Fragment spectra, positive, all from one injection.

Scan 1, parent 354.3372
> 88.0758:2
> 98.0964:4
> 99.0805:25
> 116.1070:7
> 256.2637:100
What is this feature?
Likely formula C22H43NO2 ([M+H]+, ion C22H44NO2+). Confidence 0.95. Retention 698 s.
Peak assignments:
99.0805: C6H11O+
116.1070: C6H14NO+
256.2637: C16H34NO+ loss of C6H10O
Structure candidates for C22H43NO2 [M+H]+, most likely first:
N-(5-oxohexan-2-yl)hexadecanamide, CCCCCCCCCCCCCCCC(=O)NC(C)CCC(C)=O (0.19)
N-(6-oxohexyl)hexadecanamide, CCCCCCCCCCCCCCCC(=O)NCCCCCC=O (0.03)
none of these (0.78)

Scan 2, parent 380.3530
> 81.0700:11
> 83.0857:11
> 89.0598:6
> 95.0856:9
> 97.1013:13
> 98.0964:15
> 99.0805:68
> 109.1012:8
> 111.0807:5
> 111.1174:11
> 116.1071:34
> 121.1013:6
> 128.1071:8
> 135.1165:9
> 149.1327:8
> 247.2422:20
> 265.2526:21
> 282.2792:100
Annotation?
Ion formula probably C24H46NO2+. Confidence 0.86. Retention 702 s.
Peak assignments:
81.0700: C6H9+
83.0857: C6H11+
95.0856: C7H11+
97.1013: C7H13+
98.0964: C6H12N+
99.0805: C6H11O+
109.1012: C8H13+
111.0807: C7H11O+
111.1174: C8H15+
116.1071: C6H14NO+
121.1013: C9H13+
128.1071: C7H14NO+
135.1165: C10H15+
149.1327: C11H17+
247.2422: C18H31+
265.2526: C18H33O+
282.2792: C18H36NO+ loss of C6H10O

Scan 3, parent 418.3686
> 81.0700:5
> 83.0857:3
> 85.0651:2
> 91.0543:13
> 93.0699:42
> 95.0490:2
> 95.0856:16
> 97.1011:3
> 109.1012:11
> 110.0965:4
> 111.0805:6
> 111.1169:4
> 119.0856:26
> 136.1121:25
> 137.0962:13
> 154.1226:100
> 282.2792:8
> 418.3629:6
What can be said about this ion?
Ion formula probably C27H48NO2+. Confidence 0.60. Retention 702 s.
Peak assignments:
81.0700: C6H9+
91.0543: C7H7+
93.0699: C7H9+
95.0856: C7H11+
109.1012: C8H13+
110.0965: C7H12N+
111.0805: C7H11O+
119.0856: C9H11+
136.1121: C9H14N+
137.0962: C9H13O+
154.1226: C9H16NO+
282.2792: C18H36NO+

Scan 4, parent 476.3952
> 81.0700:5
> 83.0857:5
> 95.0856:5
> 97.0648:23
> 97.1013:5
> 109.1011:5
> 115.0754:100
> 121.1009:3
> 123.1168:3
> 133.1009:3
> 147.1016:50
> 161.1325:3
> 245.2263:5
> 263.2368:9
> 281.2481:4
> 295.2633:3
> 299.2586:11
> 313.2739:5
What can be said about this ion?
Likely formula C26H50O6 ([M+NH4]+, ion C26H54NO6+). Confidence 0.95. Retention 708 s.
Peak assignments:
81.0700: C6H9+
83.0857: C6H11+
95.0856: C7H11+
97.0648: C6H9O+
97.1013: C7H13+
109.1011: C8H13+
115.0754: C6H11O2+
147.1016: C7H15O3+
245.2263: C18H29+
299.2586: C18H35O3+
313.2739: C19H37O3+

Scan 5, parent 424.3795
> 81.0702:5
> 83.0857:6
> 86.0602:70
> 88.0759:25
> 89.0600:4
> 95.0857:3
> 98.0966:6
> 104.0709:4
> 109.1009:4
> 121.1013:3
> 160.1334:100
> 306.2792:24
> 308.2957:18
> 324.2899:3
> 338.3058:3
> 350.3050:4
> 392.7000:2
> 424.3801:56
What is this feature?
Likely formula C26H49NO3 ([M+H]+, ion C26H50NO3+). Confidence 0.73. Retention 724 s.
Peak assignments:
81.0702: C6H9+
83.0857: C6H11+
86.0602: C4H8NO+
88.0759: C4H10NO+
98.0966: C6H12N+
104.0709: C4H10NO2+
160.1334: C8H18NO2+
306.2792: C20H36NO+
308.2957: C20H38NO+
350.3050: C22H40NO2+ loss of C4H10O
424.3801: C26H50NO3+ precursor

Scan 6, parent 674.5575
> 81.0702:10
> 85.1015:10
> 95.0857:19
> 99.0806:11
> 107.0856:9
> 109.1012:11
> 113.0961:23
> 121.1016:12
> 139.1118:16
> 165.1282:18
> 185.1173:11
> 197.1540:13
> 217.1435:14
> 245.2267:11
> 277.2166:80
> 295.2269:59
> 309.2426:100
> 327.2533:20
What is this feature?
Ion formula C38H76NO8+; adduct and structure open. Confidence 0.97. Retention 731 s.
Peak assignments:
81.0702: C6H9+
85.1015: C6H13+
95.0857: C7H11+
99.0806: C6H11O+
107.0856: C8H11+
109.1012: C8H13+
113.0961: C7H13O+
121.1016: C9H13+
139.1118: C9H15O+
165.1282: C11H17O+
185.1173: C10H17O3+
197.1540: C12H21O2+
217.1435: C11H21O4+
245.2267: C18H29+
277.2166: C18H29O2+
295.2269: C18H31O3+
309.2426: C19H33O3+
327.2533: C19H35O4+

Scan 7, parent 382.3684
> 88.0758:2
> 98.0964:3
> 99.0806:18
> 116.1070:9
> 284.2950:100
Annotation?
Likely formula C24H47NO2 ([M+H]+, ion C24H48NO2+). Confidence 0.97. Retention 734 s.
Peak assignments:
99.0806: C6H11O+
116.1070: C6H14NO+
284.2950: C18H38NO+ loss of C6H10O

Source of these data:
Source given for the study: environmental samples
MS platform: Q Exactive
Study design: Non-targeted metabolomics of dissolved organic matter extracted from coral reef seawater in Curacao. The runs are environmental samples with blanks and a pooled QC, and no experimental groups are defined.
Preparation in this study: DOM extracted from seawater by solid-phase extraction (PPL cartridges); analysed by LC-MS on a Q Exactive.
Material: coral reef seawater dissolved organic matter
Method: Q Exactive LC-MS
Extract: solid-phase extraction (PPL)
Setting: coral reef
Project: DOM - Curacao Coral Reef
Accession: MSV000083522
